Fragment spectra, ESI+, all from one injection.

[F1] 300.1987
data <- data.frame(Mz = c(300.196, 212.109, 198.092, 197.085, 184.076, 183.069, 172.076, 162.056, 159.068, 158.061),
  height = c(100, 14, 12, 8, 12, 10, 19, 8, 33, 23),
  assignment = c("C19H26NO2+ precursor", "C14H14NO+ (loss of C5H12O)", "C13H12NO+", NA, "C12H10NO+", NA, "C11H10NO+", "C9H8NO2+", NA, "C10H8NO+"))
ID: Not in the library, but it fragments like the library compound (CCCCCC=CCc1c(C)c(O)c2ccccc2[n+]1[O-]) offset by +14.0157 = +CH2. Ion C19H26NO2+, neutral C19H25NO2. Suggests one more CH2 (methylated form or homolog). Treat the relationship as a lead only. Observed at 288 s.

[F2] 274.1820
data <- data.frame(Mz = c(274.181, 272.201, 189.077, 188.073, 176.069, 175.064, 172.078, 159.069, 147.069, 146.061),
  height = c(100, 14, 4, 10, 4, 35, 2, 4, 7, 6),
  assignment = c("C17H24NO2+ precursor", NA, NA, "C11H10NO2+ (loss of C6H14)", NA, NA, "C11H10NO+", NA, NA, "C9H8NO+"))
ID: Likely formula C17H23NO2 ([M+H]+, ion C17H24NO2+). Observed at 307 s.
Ranked candidates for C17H23NO2 [M+H]+: 1-hydroxy-2-octylquinolin-4-one, CCCCCCCCc1cc(=O)c2ccccc2n1O, p=11%; 3-hydroxy-2-octyl-1H-quinolin-4-one, CCCCCCCCc1nc2ccccc2c(O)c1O (in silico), p=11%; 2-heptyl-1-methoxy-4(1H)-quinolinone, CCCCCCCc1cc(=O)c2ccccc2n1OC, p=7%; CCCCCCCc1[nH]c2ccccc2c(=O)c1OC (in silico), p=3%; not listed, p=68%

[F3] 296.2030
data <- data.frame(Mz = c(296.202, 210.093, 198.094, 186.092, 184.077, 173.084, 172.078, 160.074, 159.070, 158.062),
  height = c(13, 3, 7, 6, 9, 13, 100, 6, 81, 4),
  assignment = c("C20H26NO+ precursor", NA, "C13H12NO+ (loss of C7H14)", "C12H12NO+", "C12H10NO+", NA, "C11H10NO+", NA, NA, NA))
ID: Composition C20H26NO+; not identified further. Likely class: Quinolines and derivatives. Observed at 308 s.

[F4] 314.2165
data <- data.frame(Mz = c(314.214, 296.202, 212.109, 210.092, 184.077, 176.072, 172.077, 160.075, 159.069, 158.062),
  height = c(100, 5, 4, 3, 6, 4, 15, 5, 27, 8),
  assignment = c("C20H28NO2+ precursor", "C20H26NO+ (loss of H2O)", "C14H14NO+", NA, "C12H10NO+", "C10H10NO2+", "C11H10NO+", NA, NA, "C10H8NO+"))
ID: Likely formula C20H27NO2 ([M+H]+, ion C20H28NO2+). Observed at 317 s.
Ranked candidates for C20H27NO2 [M+H]+: 2-((Z)-undec-4'-enyl)-4-hydroxyquinoline N-oxide, CCCCCCC=CCCCc1cc(O)c2ccccc2[n+]1[O-], p=30%; not listed, p=70%

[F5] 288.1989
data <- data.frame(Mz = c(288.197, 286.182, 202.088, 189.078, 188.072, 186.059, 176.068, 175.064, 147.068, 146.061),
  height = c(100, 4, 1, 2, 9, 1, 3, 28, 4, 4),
  assignment = c("C18H26NO2+ precursor", NA, NA, NA, "C11H10NO2+", NA, NA, NA, NA, "C9H8NO+"))
ID: Composition C18H26NO2+; not identified further. Observed at 326 s.

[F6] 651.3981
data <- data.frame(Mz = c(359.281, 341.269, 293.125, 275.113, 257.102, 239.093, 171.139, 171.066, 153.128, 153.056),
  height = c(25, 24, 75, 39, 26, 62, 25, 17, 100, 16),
  assignment = c("C20H39O5+", "C20H37O4+", "C12H21O8+", "C12H19O7+", "C12H17O6+", "C12H15O5+", "C10H19O2+", "C8H11O4+", "C10H17O+", "C8H9O3+"))
ID: Likely formula C32H58O13 ([M+H]+, ion C32H59O13+). Observed at 330 s.
Ranked candidates for C32H58O13 [M+H]+: Rha-Rha-C10-C10, CCCCCCCC(CC(=O)O)OC(=O)CC(CCCCCCC)OC1OC(C)C(O)C(O)C1OC1OC(C)C(O)C(O)C1O, p=49%; CCCCCCCC(CC(=O)O)OC(=O)CC(CCCCCCC)OC1OC(C)C(O)C(OC2OC(C)C(O)C(O)C2O)C1O, p=8%; not listed, p=43%

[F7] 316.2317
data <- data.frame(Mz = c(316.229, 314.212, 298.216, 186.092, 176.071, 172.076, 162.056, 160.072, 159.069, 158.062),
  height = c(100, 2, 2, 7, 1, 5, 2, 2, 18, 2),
  assignment = c("C20H30NO2+ precursor", NA, "C20H28NO+ (loss of H2O)", "C12H12NO+", "C10H10NO2+", "C11H10NO+", "C9H8NO2+", NA, NA, "C10H8NO+"))
ID: Likely formula C20H29NO2 ([M+H]+, ion C20H30NO2+). Likely class: Quinolines and derivatives. Observed at 336 s.
Ranked candidates for C20H29NO2 [M+H]+: 1-hydroxy-2-undecylquinolin-4-one, CCCCCCCCCCCc1cc(=O)c2ccccc2n1O, p=47%; not listed, p=53%

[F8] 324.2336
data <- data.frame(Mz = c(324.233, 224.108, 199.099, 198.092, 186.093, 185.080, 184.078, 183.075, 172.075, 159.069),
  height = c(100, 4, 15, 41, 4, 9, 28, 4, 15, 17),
  assignment = c("C22H30NO+ precursor", "C15H14NO+", NA, "C13H12NO+", "C12H12NO+", NA, "C12H10NO+", NA, "C11H10NO+", NA))
ID: Composition C22H30NO+; not identified further. Likely class: Quinolines and derivatives. Observed at 340 s.

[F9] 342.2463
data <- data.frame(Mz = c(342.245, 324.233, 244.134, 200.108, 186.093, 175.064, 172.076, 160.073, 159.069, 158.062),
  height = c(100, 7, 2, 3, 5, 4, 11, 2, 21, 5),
  assignment = c("C22H32NO2+ precursor", "C22H30NO+ (loss of H2O)", "C15H18NO2+ (loss of C7H14)", "C13H14NO+", "C12H12NO+", NA, "C11H10NO+", NA, NA, "C10H8NO+"))
ID: Likely formula C22H31NO2 ([M+H]+, ion C22H32NO2+). Likely class: Quinolines and derivatives. Observed at 347 s.

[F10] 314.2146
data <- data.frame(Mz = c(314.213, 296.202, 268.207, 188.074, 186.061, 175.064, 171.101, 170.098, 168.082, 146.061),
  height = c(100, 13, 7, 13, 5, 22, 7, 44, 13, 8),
  assignment = c("C20H28NO2+ precursor", "C20H26NO+ (loss of H2O)", "C19H26N+ (loss of CH2O2)", "C11H10NO2+", NA, NA, NA, "C12H12N+", "C12H10N+", "C9H8NO+"))
ID: Likely formula C20H27NO2 ([M+H]+, ion C20H28NO2+). Observed at 351 s.
Ranked candidates for C20H27NO2 [M+H]+: 1-hydroxy-2-[(Z)-undec-4-enyl]quinolin-4-one, CCCCCCC=CCCCc1cc(=O)c2ccccc2n1O, p=41%; not listed, p=59%

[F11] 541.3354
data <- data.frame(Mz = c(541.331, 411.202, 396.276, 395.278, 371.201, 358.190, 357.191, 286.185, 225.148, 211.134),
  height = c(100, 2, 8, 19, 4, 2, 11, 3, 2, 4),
  assignment = c("C27H50NaO9+ precursor", "C19H32NaO8+", NA, "C21H40NaO5+", NA, NA, NA, NA, NA, "C12H19O3+"))
ID: Likely formula C27H50O9 ([M+Na]+, ion C27H50NaO9+). Likely class: Fatty Acyls. Observed at 369 s.
Ranked candidates for C27H50O9 [M+Na]+: CCCCCCCCC(CC(=O)OC(CCCCCCC)CC(=O)O)OC1OC(C)C(O)C(O)C1O, p=7%; CCCCCCCCC(CC(=O)O)OC(=O)CC(CCCCCCC)OC1OC(C)C(O)C(O)C1O (in silico), p=6%; not listed, p=87%

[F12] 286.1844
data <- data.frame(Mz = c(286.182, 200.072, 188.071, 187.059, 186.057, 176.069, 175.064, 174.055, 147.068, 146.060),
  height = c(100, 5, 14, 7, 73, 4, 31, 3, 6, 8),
  assignment = c("C18H24NO2+ precursor", "C12H10NO2+ (loss of C6H14)", "C11H10NO2+ (loss of C7H14)", NA, "C11H8NO2+", NA, NA, "C10H8NO2+", NA, "C9H8NO+"))
ID: Likely formula C18H23NO2 ([M+H]+, ion C18H24NO2+). Likely class: Quinolines and derivatives. Observed at 377 s.
Ranked candidates for C18H23NO2 [M+H]+: 1-hydroxy-2-(non-1-en-1-yl)quinolin-4-one, CCCCCCCC=Cc1cc(=O)c2ccccc2n1O, p=30%; CCCCCCCC=Cc1[nH]c2ccccc2c(=O)c1O (in silico), p=12%; not listed, p=58%

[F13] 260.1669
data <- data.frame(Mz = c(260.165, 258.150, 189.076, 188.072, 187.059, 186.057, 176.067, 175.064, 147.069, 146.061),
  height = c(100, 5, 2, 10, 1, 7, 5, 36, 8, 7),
  assignment = c("C16H22NO2+ precursor", NA, NA, "C11H10NO2+ (loss of C5H12)", NA, NA, NA, NA, NA, "C9H8NO+"))
ID: Likely formula C16H21NO2 ([M+H]+, ion C16H22NO2+). Observed at 378 s.
Ranked candidates for C16H21NO2 [M+H]+: 2-heptyl-3-hydroxy-4(1H)-Quinolone, CCCCCCCc1nc2ccccc2c(O)c1O, p=20%; not listed, p=80%

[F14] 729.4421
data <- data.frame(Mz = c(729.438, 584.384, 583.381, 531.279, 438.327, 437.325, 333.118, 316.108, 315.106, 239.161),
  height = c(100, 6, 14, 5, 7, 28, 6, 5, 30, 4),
  assignment = c("C36H66NaO13+ precursor", NA, "C30H56NaO9+", NA, NA, NA, NA, NA, NA, "C12H24NaO3+"))
ID: Likely formula C36H66O13 ([M+Na]+, ion C36H66NaO13+). Observed at 402 s.
Ranked candidates for C36H66O13 [M+Na]+: CCCCCCCCCCCC(CC(=O)OC(CCCCCCC)CC(=O)O)OC1OC(C)C(O)C(O)C1OC1OC(C)C(O)C(O)C1O (in silico), p=19%; not listed, p=81%

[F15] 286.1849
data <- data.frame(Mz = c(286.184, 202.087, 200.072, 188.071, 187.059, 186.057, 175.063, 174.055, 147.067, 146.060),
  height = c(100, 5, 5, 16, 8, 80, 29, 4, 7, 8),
  assignment = c("C18H24NO2+ precursor", "C12H12NO2+ (loss of C6H12)", "C12H10NO2+ (loss of C6H14)", "C11H10NO2+ (loss of C7H14)", NA, "C11H8NO2+", NA, "C10H8NO2+", NA, "C9H8NO+"))
ID: Likely formula C18H23NO2 ([M+H]+, ion C18H24NO2+). Likely class: Quinolines and derivatives. Observed at 408 s.
Ranked candidates for C18H23NO2 [M+H]+: 1-hydroxy-2-(non-1-en-1-yl)quinolin-4-one, CCCCCCCC=Cc1cc(=O)c2ccccc2n1O, p=30%; CCCCCCCC=Cc1[nH]c2ccccc2c(=O)c1O (in silico), p=12%; not listed, p=58%

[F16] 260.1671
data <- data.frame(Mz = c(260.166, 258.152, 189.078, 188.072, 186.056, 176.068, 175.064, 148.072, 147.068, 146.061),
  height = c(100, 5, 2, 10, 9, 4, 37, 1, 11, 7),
  assignment = c("C16H22NO2+ precursor", NA, NA, "C11H10NO2+ (loss of C5H12)", NA, NA, NA, NA, NA, "C9H8NO+"))
ID: Likely formula C16H21NO2 ([M+H]+, ion C16H22NO2+). Observed at 441 s.
Ranked candidates for C16H21NO2 [M+H]+: 2-heptyl-3-hydroxy-4(1H)-Quinolone, CCCCCCCc1nc2ccccc2c(O)c1O, p=20%; not listed, p=80%

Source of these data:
Organism: Pseudomonas aeruginosa
Instrument: micrOTOF-Q II
Preparation in this study: Cultures extracted with MeOH/ACN; LC-MS/MS on micrOTOF-Q II.
Extract: MeOH/ACN
Material: culture extract
Title: Endophytic actinobacteria L ericoides interacting with Pathogens Bs3610 and PAO1
Repository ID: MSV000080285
